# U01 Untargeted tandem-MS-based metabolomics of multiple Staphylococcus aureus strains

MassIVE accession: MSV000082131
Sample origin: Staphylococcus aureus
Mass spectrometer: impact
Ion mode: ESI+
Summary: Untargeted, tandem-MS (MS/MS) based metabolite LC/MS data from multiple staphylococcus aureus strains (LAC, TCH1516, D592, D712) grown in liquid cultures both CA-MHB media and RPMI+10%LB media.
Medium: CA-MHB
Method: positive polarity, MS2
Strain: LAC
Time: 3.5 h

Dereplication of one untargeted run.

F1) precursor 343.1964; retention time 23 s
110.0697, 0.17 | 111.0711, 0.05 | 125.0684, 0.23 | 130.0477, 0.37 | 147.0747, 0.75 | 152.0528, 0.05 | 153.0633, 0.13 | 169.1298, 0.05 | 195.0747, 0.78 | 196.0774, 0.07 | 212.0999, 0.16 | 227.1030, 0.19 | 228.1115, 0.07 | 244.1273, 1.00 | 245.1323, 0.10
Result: Ion C15H27N4O5+, likely [M+H]+ of C15H26N4O5; structure open. Confidence 0.93.
Annotated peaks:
  110.0697 C5H8N3+
  147.0747 C5H11N2O3+
  195.0747 C9H11N2O3+
  227.1030 C10H15N2O4+
  228.1115 C13H14N3O+
  244.1273 C10H18N3O4+ (loss of C5H9NO)
Structure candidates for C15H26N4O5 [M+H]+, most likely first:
  Val-Pro-Gln, CC(C)C(N)C(=O)N1CCCC1C(=O)NC(CCC(N)=O)C(=O)O (0.53)
  none of these (0.47)

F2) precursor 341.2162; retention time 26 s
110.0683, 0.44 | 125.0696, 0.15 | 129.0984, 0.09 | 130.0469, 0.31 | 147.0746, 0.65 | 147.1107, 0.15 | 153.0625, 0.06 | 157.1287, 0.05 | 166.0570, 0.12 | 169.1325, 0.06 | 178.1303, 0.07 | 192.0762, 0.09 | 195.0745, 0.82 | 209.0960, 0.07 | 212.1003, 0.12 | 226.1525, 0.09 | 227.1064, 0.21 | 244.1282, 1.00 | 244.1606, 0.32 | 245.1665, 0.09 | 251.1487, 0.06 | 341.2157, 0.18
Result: Ion C16H29N4O4+, likely [M+H]+ of C16H28N4O4; structure open. Confidence 0.97.
Annotated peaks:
  125.0696 C6H9N2O+
  147.0746 C5H11N2O3+
  147.1107 C6H15N2O2+
  169.1325 C9H17N2O+
  195.0745 C9H11N2O3+
  212.1003 C9H14N3O3+
  226.1525 C11H20N3O2+
  244.1282 C10H18N3O4+ (loss of C6H11N)
  251.1487 C12H19N4O2+ (loss of C4H10O2)
  341.2157 C16H29N4O4+ precursor

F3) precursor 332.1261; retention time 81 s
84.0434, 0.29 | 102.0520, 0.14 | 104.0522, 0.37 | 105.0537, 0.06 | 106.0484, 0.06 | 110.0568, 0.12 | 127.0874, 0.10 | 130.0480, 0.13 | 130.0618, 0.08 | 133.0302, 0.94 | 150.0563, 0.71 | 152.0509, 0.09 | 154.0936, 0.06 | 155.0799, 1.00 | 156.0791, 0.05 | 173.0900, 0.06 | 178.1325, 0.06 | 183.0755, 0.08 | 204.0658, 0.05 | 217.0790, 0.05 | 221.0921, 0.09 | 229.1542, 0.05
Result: Ion formula C13H22N3O5S+; adduct and structure open. Confidence 1.00.
Annotated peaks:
  84.0434 C4H6NO+
  104.0522 C4H10NS+
  106.0484 C3H8NO3+
  130.0480 C5H8NO3+
  133.0302 C5H9O2S+
  150.0563 C5H12NO2S+
  152.0509 C8H10NS+
  155.0799 C7H11N2O2+
  156.0791 C11H10N+
  173.0900 C7H13N2O3+
  178.1325 C10H16N3+
  183.0755 C8H11N2O3+
  204.0658 C11H10NO3+
  221.0921 C11H13N2O3+
  229.1542 C11H21N2O3+
